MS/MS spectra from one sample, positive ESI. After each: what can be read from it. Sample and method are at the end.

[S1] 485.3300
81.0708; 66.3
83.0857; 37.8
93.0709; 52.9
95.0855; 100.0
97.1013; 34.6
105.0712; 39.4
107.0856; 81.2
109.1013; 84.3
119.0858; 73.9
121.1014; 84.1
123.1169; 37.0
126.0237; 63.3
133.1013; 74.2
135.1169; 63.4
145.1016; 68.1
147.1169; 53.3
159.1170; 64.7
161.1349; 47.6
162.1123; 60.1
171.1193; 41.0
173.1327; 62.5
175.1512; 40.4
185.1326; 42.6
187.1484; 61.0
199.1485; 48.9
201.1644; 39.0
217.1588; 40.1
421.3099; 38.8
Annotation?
Ion formula C30H45O5+; adduct and structure open. Likely class: Prenol lipids. Estimated probability 1.00. Eluted at 4.6 min.
Peaks: 81.0708 C6H9+; 83.0857 C6H11+; 93.0709 C7H9+; 95.0855 C7H11+; 97.1013 C7H13+; 107.0856 C8H11+; 109.1013 C8H13+; 119.0858 C9H11+; 121.1014 C9H13+; 123.1169 C9H15+; 133.1013 C10H13+; 135.1169 C10H15+; 145.1016 C11H13+; 147.1169 C11H15+; 159.1170 C12H15+; 173.1327 C13H17+; 185.1326 C14H17+; 187.1484 C14H19+; 199.1485 C15H19+; 201.1644 C15H21+; 217.1588 C15H21O+; 421.3099 C29H41O2+ (CH2O2 + H2O lost)

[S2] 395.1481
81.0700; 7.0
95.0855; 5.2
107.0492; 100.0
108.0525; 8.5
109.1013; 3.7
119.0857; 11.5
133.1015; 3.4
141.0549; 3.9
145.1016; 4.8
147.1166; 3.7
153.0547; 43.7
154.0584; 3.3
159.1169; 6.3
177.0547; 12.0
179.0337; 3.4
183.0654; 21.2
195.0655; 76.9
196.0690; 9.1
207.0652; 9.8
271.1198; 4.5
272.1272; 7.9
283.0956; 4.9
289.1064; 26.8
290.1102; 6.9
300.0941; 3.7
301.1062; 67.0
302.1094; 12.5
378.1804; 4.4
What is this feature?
Ion C23H23O6+, likely [M+H]+ of C23H22O6; structure open. Likely class: Diarylheptanoids. Estimated probability 1.00. Eluted at 4.9 min.
Peaks: 81.0700 C6H9+; 95.0855 C7H11+; 107.0492 C7H7O+; 119.0857 C9H11+; 145.1016 C11H13+; 153.0547 C8H9O3+; 159.1169 C12H15+; 177.0547 C10H9O3+; 183.0654 C9H11O4+; 195.0655 C10H11O4+; 207.0652 C11H11O4+; 283.0956 C17H15O4+; 289.1064 C16H17O5+; 301.1062 C17H17O5+ (C6H6O lost)
Possible structures for C23H22O6 [M+H]+ (probability): 47% COc1cc(O)c(Cc2ccccc2O)c(O)c1C(=O)CCc1ccc(O)cc1; 53% something else

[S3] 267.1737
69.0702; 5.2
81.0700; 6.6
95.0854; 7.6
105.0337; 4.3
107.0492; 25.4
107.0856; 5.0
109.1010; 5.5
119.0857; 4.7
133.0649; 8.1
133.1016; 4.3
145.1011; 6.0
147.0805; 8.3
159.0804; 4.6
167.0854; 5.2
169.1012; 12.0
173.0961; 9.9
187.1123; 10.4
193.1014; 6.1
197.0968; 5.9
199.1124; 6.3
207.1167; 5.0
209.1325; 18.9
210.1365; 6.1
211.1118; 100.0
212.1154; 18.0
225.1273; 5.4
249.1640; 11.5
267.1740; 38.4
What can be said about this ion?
Methyltrienolone, CC1(O)CCC2C3CCC4=CC(=O)CCC4=C3C=CC21C or a close isomer (C19H24O2, [M+H-H2O]+). Estimated probability 0.98. Eluted at 3.4 min.
Peaks: 69.0702 C5H9+; 81.0700 C6H9+; 95.0854 C7H11+; 105.0337 C7H5O+; 107.0492 C7H7O+; 107.0856 C8H11+; 109.1010 C8H13+; 119.0857 C9H11+; 133.0649 C9H9O+; 133.1016 C10H13+; 145.1011 C11H13+; 147.0805 C10H11O+; 159.0804 C11H11O+; 167.0854 C13H11+; 169.1012 C13H13+ (C6H10O lost); 173.0961 C12H13O+ (C7H10 lost); 187.1123 C13H15O+ (C6H8 lost); 193.1014 C15H13+ (C4H10O lost); 197.0968 C14H13O+ (C5H10 lost); 199.1124 C14H15O+ (C5H8 lost); 207.1167 C16H15+ (C3H8O lost); 209.1325 C16H17+ (C3H6O lost); 211.1118 C15H15O+ (C4H8 lost); 225.1273 C16H17O+ (C3H6 lost); 249.1640 C19H21+ (H2O lost); 267.1740 C19H23O+ (precursor)
Possible structures (probability): 41% Methyltrienolone, CC1(O)CCC2C3CCC4=CC(=O)CCC4=C3C=CC21C as [M+H-H2O]+; 3% 2-(3-methylbut-2-enyl)-5-(2-phenylethyl)phenol, CC(C)=CCc1ccc(CCc2ccccc2)cc1O as [M+H]+; 56% something else

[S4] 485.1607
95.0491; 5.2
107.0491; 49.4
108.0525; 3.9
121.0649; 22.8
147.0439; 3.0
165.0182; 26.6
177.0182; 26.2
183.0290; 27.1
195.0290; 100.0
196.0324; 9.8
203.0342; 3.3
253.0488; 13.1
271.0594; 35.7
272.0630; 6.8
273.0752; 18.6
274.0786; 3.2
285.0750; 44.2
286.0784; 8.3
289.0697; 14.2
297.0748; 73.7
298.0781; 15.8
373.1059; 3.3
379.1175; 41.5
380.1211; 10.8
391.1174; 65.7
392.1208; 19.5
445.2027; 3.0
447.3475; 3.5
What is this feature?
Ion C29H25O7+, likely [M+H]+ of C29H24O7; structure open. Likely class: Diarylheptanoids. Estimated probability 0.98. Eluted at 5.0 min.
Peaks: 95.0491 C6H7O+; 107.0491 C7H7O+; 121.0649 C8H9O+; 165.0182 C8H5O4+; 177.0182 C9H5O4+; 183.0290 C8H7O5+; 195.0290 C9H7O5+; 253.0488 C15H9O4+; 271.0594 C15H11O5+; 273.0752 C15H13O5+; 285.0750 C16H13O5+; 289.0697 C15H13O6+; 297.0748 C17H13O5+; 379.1175 C22H19O6+; 391.1174 C23H19O6+ (C6H6O lost)

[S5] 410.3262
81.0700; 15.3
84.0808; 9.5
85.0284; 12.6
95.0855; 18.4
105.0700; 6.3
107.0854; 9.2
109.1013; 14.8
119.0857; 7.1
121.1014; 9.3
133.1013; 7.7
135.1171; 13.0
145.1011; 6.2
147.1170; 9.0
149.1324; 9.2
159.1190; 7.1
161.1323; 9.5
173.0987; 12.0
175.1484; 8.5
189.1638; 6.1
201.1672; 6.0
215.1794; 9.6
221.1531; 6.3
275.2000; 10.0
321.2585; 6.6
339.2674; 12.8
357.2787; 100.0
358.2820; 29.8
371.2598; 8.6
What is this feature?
Ion formula C24H44NO4+; adduct and structure open. Likely class: Steroids and steroid derivatives. Estimated probability 1.00. Eluted at 5.2 min.
Peaks: 81.0700 C6H9+; 85.0284 C4H5O2+; 95.0855 C7H11+; 105.0700 C8H9+; 107.0854 C8H11+; 109.1013 C8H13+; 119.0857 C9H11+; 121.1014 C9H13+; 133.1013 C10H13+; 135.1171 C10H15+; 145.1011 C11H13+; 147.1170 C11H15+; 149.1324 C11H17+; 161.1323 C12H17+; 175.1484 C13H19+; 189.1638 C14H21+; 215.1794 C16H23+; 221.1531 C14H21O2+; 321.2585 C24H33+ (H11NO4 lost); 339.2674 C24H35O+ (H9NO3 lost); 357.2787 C24H37O2+ (2 H2O + NH3 lost)

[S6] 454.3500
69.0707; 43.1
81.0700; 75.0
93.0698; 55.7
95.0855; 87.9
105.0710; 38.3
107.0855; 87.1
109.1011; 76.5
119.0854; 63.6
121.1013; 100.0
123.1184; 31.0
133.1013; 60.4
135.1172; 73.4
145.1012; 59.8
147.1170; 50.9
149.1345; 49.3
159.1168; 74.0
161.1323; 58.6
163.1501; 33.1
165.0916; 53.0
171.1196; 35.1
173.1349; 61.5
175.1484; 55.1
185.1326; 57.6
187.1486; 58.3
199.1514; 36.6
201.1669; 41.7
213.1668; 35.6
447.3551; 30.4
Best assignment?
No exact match. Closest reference: a known compound, CCC1C(O)C2C(CC(O)C3(C)C(C(C)CC(C)C(=O)O)CCC23)C2(C)CCC(O)CC12 ([M+NH4]+ 468.3684), shifted by -14.0157 (-CH2). 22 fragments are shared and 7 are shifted. Formula C26H44O5, [M+NH4]+. The scaffold is a hypothesis. Eluted at 4.4 min.
Peaks: 69.0707 C5H9+; 81.0700 C6H9+; 93.0698 C7H9+; 95.0855 C7H11+; 105.0710 C8H9+; 107.0855 C8H11+; 109.1011 C8H13+; 119.0854 C9H11+; 121.1013 C9H13+; 133.1013 C10H13+; 135.1172 C10H15+; 145.1012 C11H13+; 147.1170 C11H15+; 159.1168 C12H15+; 161.1323 C12H17+; 175.1484 C13H19+; 185.1326 C14H17+; 187.1486 C14H19+

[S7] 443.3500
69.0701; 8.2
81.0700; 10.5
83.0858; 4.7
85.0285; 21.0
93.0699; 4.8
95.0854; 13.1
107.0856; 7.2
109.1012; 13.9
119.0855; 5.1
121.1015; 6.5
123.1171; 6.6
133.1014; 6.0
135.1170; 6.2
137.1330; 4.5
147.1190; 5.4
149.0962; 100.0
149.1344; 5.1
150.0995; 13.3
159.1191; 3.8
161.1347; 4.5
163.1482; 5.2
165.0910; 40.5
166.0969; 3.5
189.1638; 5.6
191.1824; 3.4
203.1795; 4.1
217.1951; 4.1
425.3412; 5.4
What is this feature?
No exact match. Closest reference: 11-oxo-alpha-amyrin, CC1CCC2(C)CCC3(C)C(=CC(=O)C4C5(C)CCC(O)C(C)(C)C5CCC43C)C2C1C ([M+H]+ 441.3727), shifted by +1.9793 (+O -CH2). (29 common, 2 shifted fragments) Formula C29H46O3, [M+H]+. The link is tentative. Eluted at 5.2 min.
Peaks: 69.0701 C5H9+; 81.0700 C6H9+; 83.0858 C6H11+; 85.0285 C4H5O2+; 93.0699 C7H9+; 95.0854 C7H11+; 107.0856 C8H11+; 109.1012 C8H13+; 119.0855 C9H11+; 121.1015 C9H13+; 123.1171 C9H15+; 133.1014 C10H13+; 135.1170 C10H15+; 137.1330 C10H17+; 149.0962 C10H13O+; 163.1482 C12H19+; 165.0910 C10H13O2+; 189.1638 C14H21+

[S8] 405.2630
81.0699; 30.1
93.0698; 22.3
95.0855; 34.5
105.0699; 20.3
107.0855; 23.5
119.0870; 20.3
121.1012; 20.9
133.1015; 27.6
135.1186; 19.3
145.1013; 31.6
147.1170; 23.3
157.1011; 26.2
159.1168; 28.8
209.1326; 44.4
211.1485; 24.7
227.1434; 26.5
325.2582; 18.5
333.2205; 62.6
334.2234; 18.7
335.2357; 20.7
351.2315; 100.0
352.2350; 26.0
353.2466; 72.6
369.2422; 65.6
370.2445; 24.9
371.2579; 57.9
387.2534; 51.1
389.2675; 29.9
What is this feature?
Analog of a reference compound (COC(=O)CCC(C)C1CCC2C3C(O)CC4CC(O)CCC4(C)C3CC(=O)C12C); mass difference -16.0313, -CH4. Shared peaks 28, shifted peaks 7. Ion C24H37O5+, neutral C24H36O5. The link is tentative. Eluted at 3.5 min.
Peaks: 93.0698 C7H9+; 95.0855 C7H11+; 105.0699 C8H9+; 107.0855 C8H11+; 121.1012 C9H13+; 133.1015 C10H13+; 145.1013 C11H13+; 147.1170 C11H15+; 157.1011 C12H13+; 159.1168 C12H15+; 209.1326 C16H17+; 211.1485 C16H19+; 227.1434 C16H19O+; 351.2315 C24H31O2+ (3 H2O lost); 369.2422 C24H33O3+ (2 H2O lost)

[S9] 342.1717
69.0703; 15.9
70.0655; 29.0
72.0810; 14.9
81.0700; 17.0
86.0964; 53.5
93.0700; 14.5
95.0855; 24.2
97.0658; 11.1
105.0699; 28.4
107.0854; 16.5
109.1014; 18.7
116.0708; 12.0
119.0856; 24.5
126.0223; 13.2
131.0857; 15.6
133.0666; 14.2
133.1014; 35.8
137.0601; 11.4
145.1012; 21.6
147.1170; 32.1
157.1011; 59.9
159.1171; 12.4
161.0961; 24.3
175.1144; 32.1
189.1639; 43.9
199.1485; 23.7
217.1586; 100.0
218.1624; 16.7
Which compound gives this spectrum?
Ion formula C17H28NO4S+; adduct and structure open. Estimated probability 0.97. Eluted at 3.0 min.
Peaks: 69.0703 C5H9+; 70.0655 C4H8N+; 72.0810 C4H10N+; 81.0700 C6H9+; 86.0964 C5H12N+; 93.0700 C7H9+; 95.0855 C7H11+; 97.0658 C6H9O+; 105.0699 C8H9+; 107.0854 C8H11+; 109.1014 C8H13+; 116.0708 C5H10NO2+; 119.0856 C9H11+; 126.0223 C2H8NO3S+; 131.0857 C10H11+; 133.1014 C10H13+; 137.0601 C8H9O2+; 145.1012 C11H13+; 147.1170 C11H15+; 157.1011 C12H13+; 159.1171 C12H15+; 161.0961 C11H13O+; 175.1144 C9H19OS+; 189.1639 C14H21+; 199.1485 C15H19+; 217.1586 C15H21O+

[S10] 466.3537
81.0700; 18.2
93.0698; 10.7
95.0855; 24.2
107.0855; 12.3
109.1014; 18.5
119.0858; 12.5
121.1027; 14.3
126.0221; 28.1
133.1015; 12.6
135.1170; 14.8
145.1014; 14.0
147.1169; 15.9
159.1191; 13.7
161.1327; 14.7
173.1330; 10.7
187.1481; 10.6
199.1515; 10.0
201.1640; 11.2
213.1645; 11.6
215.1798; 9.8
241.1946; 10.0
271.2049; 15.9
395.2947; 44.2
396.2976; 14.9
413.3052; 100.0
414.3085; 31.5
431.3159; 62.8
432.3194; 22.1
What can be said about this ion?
Level 3: related to the [M+NH4]+ ion of ChenoDeoxyCholic acid, CC(CCC(=O)O)C1CCC2C3C(O)CC4CC(O)CCC4(C)C3CCC12C, with +C3H4O (+56.0262 Da). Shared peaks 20, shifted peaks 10. Ion C27H48NO5+, neutral C27H44O5. The link is tentative. Eluted at 4.7 min.
Peaks: 81.0700 C6H9+; 93.0698 C7H9+; 95.0855 C7H11+; 107.0855 C8H11+; 109.1014 C8H13+; 119.0858 C9H11+; 133.1015 C10H13+; 135.1170 C10H15+; 145.1014 C11H13+; 147.1169 C11H15+; 161.1327 C12H17+; 201.1640 C15H21+; 215.1798 C16H23+; 395.2947 C27H39O2+ (H9NO3 lost); 413.3052 C27H41O3+ (2 H2O + NH3 lost); 431.3159 C27H43O4+ (H2O + NH3 lost)

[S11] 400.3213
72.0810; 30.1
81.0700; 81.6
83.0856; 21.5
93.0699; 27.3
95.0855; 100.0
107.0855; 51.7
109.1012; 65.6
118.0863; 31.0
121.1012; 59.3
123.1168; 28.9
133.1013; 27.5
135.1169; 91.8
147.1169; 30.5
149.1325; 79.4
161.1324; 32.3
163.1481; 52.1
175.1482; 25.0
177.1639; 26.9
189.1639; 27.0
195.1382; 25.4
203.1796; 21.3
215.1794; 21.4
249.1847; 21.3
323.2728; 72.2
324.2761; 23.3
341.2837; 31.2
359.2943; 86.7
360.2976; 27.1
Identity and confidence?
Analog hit: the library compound | CC(CCC(=O)O)C1CCC2C3CCC4CC(NCC(=O)O)CCC4(C)C3CCC12C | [M+H]+ | delta -34.0055 | -H2O2. 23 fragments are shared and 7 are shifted. So [M+H]+ of C26H41NO2. The scaffold is a hypothesis. Eluted at 5.4 min.
Peaks: 81.0700 C6H9+; 83.0856 C6H11+; 93.0699 C7H9+; 95.0855 C7H11+; 107.0855 C8H11+; 109.1012 C8H13+; 121.1012 C9H13+; 123.1168 C9H15+; 133.1013 C10H13+; 135.1169 C10H15+; 147.1169 C11H15+; 149.1325 C11H17+; 161.1324 C12H17+; 163.1481 C12H19+; 175.1482 C13H19+; 177.1639 C13H21+; 189.1639 C14H21+; 195.1382 C12H19O2+; 203.1796 C15H23+; 215.1794 C16H23+; 249.1847 C16H25O2+; 323.2728 C24H35+ (C2H7NO2 lost); 341.2837 C24H37O+ (C2H5NO lost); 359.2943 C24H39O2+ (C2H3N lost)

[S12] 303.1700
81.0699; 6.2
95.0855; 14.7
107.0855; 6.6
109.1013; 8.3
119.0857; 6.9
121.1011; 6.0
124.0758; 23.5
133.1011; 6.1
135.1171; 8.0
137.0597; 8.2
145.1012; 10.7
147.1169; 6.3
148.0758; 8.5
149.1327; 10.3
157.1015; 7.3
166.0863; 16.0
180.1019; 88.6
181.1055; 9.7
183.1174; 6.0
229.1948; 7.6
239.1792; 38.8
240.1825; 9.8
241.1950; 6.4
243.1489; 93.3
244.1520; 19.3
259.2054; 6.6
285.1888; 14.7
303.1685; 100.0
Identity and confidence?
Ion C17H23N2O3+, likely [M+H]+ of C17H22N2O3; structure open. Likely class: Tetrapyrroles and derivatives. Estimated probability 0.93. Eluted at 4.1 min.
Peaks: 81.0699 C6H9+; 95.0855 C7H11+; 107.0855 C8H11+; 109.1013 C8H13+; 119.0857 C9H11+; 121.1011 C9H13+; 124.0758 C7H10NO+; 133.1011 C10H13+; 135.1171 C10H15+; 137.0597 C8H9O2+; 145.1012 C11H13+; 147.1169 C11H15+; 148.0758 C9H10NO+; 149.1327 C11H17+; 157.1015 C12H13+; 166.0863 C9H12NO2+; 180.1019 C10H14NO2+; 183.1174 C14H15+; 243.1489 C15H19N2O+ (C2H4O2 lost); 303.1685 C17H23N2O3+ (precursor)
Possible structures for C17H22N2O3 [M+H]+ (probability): 15% CCC1=C(C)C(=O)NC1=Cc1[nH]c(C)c(CCC(=O)O)c1C; 85% something else

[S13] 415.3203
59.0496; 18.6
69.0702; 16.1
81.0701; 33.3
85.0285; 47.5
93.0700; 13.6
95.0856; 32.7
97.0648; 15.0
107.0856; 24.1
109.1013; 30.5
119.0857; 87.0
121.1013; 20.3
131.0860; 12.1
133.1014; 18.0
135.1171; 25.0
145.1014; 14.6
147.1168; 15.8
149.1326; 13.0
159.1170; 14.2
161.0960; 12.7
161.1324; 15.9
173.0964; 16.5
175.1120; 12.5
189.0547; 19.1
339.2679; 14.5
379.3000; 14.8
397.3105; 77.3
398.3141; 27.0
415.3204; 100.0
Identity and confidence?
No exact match. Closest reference: cholestan-6-oxo-3,5-diol (LMST01010126), CC(C)CCCC(C)C1CCC2C3CC(=O)C4(O)CC(O)CCC4(C)C3CCC12C ([M+H-H2O]+ 401.3414), shifted by +13.9793 (+O -H2). (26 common, 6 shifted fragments) Ion formula C27H43O3+. The formula is firmer than the structure. Eluted at 5.3 min.
Peaks: 69.0702 C5H9+; 81.0701 C6H9+; 93.0700 C7H9+; 95.0856 C7H11+; 97.0648 C6H9O+; 107.0856 C8H11+; 109.1013 C8H13+; 119.0857 C9H11+; 121.1013 C9H13+; 131.0860 C10H11+; 133.1014 C10H13+; 135.1171 C10H15+; 145.1014 C11H13+; 147.1168 C11H15+; 149.1326 C11H17+; 159.1170 C12H15+; 161.0960 C11H13O+; 161.1324 C12H17+; 173.0964 C12H13O+; 175.1120 C12H15O+; 339.2679 C24H35O+ (C3H8O2 lost); 379.3000 C27H39O+ (2 H2O lost); 397.3105 C27H41O2+ (H2O lost); 415.3204 C27H43O3+ (precursor)

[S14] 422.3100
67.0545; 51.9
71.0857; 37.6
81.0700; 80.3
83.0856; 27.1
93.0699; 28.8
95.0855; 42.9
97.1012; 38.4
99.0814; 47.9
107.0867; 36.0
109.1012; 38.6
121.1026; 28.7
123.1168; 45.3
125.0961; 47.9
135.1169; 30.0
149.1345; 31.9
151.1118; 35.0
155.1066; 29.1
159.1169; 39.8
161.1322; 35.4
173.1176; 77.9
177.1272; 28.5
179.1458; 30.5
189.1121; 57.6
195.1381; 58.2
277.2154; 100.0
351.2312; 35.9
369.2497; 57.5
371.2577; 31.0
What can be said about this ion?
Ion formula C21H44NO7+; adduct and structure open. Likely class: Fatty Acyls. Estimated probability 0.97. Eluted at 3.8 min.
Peaks: 67.0545 C5H7+; 71.0857 C5H11+; 81.0700 C6H9+; 83.0856 C6H11+; 93.0699 C7H9+; 95.0855 C7H11+; 97.1012 C7H13+; 99.0814 C6H11O+; 107.0867 C8H11+; 109.1012 C8H13+; 123.1168 C9H15+; 125.0961 C8H13O+; 135.1169 C10H15+; 151.1118 C10H15O+; 155.1066 C9H15O2+; 159.1169 C12H15+; 161.1322 C12H17+; 173.1176 C9H17O3+; 177.1272 C12H17O+; 189.1121 C9H17O4+; 195.1381 C12H19O2+; 277.2154 C18H29O2+

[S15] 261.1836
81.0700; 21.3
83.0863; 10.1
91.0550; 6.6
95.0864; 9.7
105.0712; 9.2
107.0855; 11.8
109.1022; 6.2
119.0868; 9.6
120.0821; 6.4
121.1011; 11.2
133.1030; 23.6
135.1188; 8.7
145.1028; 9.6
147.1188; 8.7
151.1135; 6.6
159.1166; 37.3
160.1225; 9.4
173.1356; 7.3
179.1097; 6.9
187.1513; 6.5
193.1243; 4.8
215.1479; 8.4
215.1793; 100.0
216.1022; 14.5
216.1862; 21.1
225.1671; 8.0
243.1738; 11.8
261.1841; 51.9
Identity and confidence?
Ion formula C17H25O2+; adduct and structure open. Estimated probability 1.00. Eluted at 3.4 min.
Peaks: 81.0700 C6H9+; 83.0863 C6H11+; 91.0550 C7H7+; 95.0864 C7H11+; 107.0855 C8H11+; 109.1022 C8H13+; 121.1011 C9H13+; 159.1166 C12H15+; 215.1793 C16H23+ (CH2O2 lost); 216.1862 C16H24+•; 243.1738 C17H23O+ (H2O lost); 261.1841 C17H25O2+ (precursor)

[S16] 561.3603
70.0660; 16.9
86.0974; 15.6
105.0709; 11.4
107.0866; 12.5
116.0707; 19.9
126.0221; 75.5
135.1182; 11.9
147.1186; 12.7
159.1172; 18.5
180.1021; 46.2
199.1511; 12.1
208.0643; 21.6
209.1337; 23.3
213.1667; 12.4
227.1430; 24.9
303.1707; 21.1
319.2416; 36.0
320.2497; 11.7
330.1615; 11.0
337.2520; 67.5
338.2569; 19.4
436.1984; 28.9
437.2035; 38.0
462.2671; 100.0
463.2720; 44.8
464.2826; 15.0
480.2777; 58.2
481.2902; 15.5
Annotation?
Ion C28H53N2O7S+, likely [M+NH4]+ of C28H49NO7S; structure open. Likely class: Steroids and steroid derivatives. Estimated probability 0.93. Eluted at 3.6 min.
Peaks: 70.0660 C4H8N+; 86.0974 C5H12N+; 105.0709 C8H9+; 107.0866 C8H11+; 116.0707 C5H10NO2+; 126.0221 C2H8NO3S+; 159.1172 C12H15+; 180.1021 C10H14NO2+; 199.1511 C12H23S+; 208.0643 C7H14NO4S+; 209.1337 C16H17+; 213.1667 C13H25S+; 227.1430 C16H19O+; 303.1707 C17H23N2O3+; 319.2416 C16H35N2O2S+; 330.1615 C15H26N2O4S+•; 337.2520 C16H37N2O3S+; 462.2671 C26H40NO4S+ (C2H13NO3 lost); 464.2826 C26H42NO4S+ (C2H11NO3 lost); 480.2777 C26H42NO5S+ (C2H11NO2 lost)

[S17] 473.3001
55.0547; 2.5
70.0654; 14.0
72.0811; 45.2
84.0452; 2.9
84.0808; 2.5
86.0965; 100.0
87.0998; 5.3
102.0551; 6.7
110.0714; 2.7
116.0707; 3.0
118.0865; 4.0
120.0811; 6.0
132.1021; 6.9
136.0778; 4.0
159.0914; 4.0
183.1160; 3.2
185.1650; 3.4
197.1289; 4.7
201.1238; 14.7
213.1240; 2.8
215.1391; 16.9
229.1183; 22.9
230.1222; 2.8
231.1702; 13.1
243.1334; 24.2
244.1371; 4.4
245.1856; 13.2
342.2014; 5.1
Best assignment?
Ion C22H41N4O7+, likely [M+H]+ of C22H40N4O7; structure open. Estimated probability 0.99. Eluted at 2.6 min.
Peaks: 70.0654 C4H8N+; 72.0811 C4H10N+; 86.0965 C5H12N+; 102.0551 C4H8NO2+; 120.0811 C8H10N+; 132.1021 C6H14NO2+; 197.1289 C10H17N2O2+; 201.1238 C9H17N2O3+; 215.1391 C10H19N2O3+; 229.1183 C10H17N2O4+; 231.1702 C11H23N2O3+; 243.1334 C11H19N2O4+; 245.1856 C12H25N2O3+; 342.2014 C16H28N3O5+

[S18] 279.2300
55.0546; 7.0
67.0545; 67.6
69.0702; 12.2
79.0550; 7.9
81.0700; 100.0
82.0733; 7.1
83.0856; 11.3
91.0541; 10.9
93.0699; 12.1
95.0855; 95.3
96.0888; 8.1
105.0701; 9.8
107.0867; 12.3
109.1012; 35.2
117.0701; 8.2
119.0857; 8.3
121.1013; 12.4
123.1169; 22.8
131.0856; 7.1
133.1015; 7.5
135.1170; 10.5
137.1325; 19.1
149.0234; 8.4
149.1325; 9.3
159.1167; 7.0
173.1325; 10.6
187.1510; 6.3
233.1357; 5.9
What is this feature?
C18H30O2, seen as [M+H]+: FA 18:3. Double-bond position and branching are not determined. Belongs to fatty acid. Eluted at 4.3 min.
Peaks: 55.0546 C4H7+; 67.0545 C5H7+; 69.0702 C5H9+; 79.0550 C6H7+; 81.0700 C6H9+; 83.0856 C6H11+; 91.0541 C7H7+; 93.0699 C7H9+; 95.0855 C7H11+; 105.0701 C8H9+; 107.0867 C8H11+; 109.1012 C8H13+; 117.0701 C9H9+; 119.0857 C9H11+; 121.1013 C9H13+; 123.1169 C9H15+; 131.0856 C10H11+; 133.1015 C10H13+; 135.1170 C10H15+; 137.1325 C10H17+; 149.1325 C11H17+

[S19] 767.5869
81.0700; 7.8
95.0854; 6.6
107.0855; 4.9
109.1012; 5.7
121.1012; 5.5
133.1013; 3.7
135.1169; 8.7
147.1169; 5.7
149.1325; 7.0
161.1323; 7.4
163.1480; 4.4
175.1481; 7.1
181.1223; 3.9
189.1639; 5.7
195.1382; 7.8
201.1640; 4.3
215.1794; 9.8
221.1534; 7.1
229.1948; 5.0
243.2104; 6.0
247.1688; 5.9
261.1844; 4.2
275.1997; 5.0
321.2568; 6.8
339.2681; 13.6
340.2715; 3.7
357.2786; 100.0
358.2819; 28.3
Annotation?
Ion formula C48H79O7+; adduct and structure open. Another ion of the same compound would help confirm this. Estimated probability 0.91. Eluted at 5.0 min.
Peaks: 81.0700 C6H9+; 95.0854 C7H11+; 107.0855 C8H11+; 109.1012 C8H13+; 121.1012 C9H13+; 135.1169 C10H15+; 147.1169 C11H15+; 149.1325 C11H17+; 161.1323 C12H17+; 163.1480 C12H19+; 175.1481 C13H19+; 189.1639 C14H21+; 195.1382 C12H19O2+; 201.1640 C15H21+; 215.1794 C16H23+; 221.1534 C14H21O2+; 229.1948 C17H25+; 243.2104 C18H27+; 247.1688 C16H23O2+; 261.1844 C17H25O2+; 275.1997 C18H27O2+; 321.2568 C24H33+; 339.2681 C24H35O+; 357.2786 C24H37O2+

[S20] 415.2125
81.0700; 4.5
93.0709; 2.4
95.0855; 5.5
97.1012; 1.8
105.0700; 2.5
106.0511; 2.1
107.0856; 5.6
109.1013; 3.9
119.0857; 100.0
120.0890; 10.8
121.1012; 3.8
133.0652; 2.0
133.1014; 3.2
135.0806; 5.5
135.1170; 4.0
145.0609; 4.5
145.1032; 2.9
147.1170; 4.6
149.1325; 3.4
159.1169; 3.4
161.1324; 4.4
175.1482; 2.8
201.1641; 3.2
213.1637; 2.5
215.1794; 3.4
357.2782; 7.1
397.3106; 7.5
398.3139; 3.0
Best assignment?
Ion C24H31O6+, likely [M+H]+ of C24H30O6; structure open. Estimated probability 0.70. Eluted at 5.1 min.
Peaks: 81.0700 C6H9+; 95.0855 C7H11+; 107.0856 C8H11+; 119.0857 C9H11+; 135.0806 C9H11O+; 147.1170 C11H15+; 161.1324 C12H17+

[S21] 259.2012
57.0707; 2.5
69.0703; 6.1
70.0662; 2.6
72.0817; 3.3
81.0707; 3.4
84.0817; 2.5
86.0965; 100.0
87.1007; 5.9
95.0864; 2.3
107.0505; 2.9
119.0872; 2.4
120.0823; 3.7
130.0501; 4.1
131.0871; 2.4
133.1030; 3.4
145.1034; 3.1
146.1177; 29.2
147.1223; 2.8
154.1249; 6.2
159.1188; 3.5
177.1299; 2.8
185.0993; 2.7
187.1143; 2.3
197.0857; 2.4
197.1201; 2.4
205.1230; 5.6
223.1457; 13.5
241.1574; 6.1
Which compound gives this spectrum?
Ion C13H27N2O3+, likely [M+H]+ of C13H26N2O3; structure open. Likely class: Carboxylic acids and derivatives. Estimated probability 0.97. Eluted at 2.7 min.
Peaks: 69.0703 C5H9+; 86.0965 C5H12N+; 130.0501 C5H8NO3+; 146.1177 C7H16NO2+

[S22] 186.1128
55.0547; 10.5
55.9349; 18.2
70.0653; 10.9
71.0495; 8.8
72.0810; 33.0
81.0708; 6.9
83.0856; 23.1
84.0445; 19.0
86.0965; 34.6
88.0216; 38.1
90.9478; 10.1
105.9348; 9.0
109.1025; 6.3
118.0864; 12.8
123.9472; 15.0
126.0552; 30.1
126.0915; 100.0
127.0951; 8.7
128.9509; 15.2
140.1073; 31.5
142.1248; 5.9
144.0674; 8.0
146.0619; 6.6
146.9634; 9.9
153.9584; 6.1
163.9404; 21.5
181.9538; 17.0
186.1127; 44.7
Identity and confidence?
Ion C9H16NO3+, likely [M+H]+ of C9H15NO3; structure open. Estimated probability 0.92. Eluted at 2.4 min.
Peaks: 55.0547 C4H7+; 70.0653 C4H8N+; 71.0495 C4H7O+; 72.0810 C4H10N+; 81.0708 C6H9+; 83.0856 C6H11+; 84.0445 C4H6NO+; 86.0965 C5H12N+; 118.0864 C5H12NO2+ (C4H4O lost); 126.0552 C6H8NO2+ (C3H8O lost); 126.0915 C7H12NO+ (C2H4O2 lost); 140.1073 C8H14NO+ (CH2O2 lost); 186.1127 C9H16NO3+ (precursor)

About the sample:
Species: Mus musculus
MS platform: Q Exactive
Genotype: Ldlr knockout
Material: feces
Time: age 13 weeks
Method: RPLC positive mode Q Exactive
Health: obstructive sleep apnea model
Medium: high-fat diet
Treatment: intermittent hypoxia and hypercapnia
Data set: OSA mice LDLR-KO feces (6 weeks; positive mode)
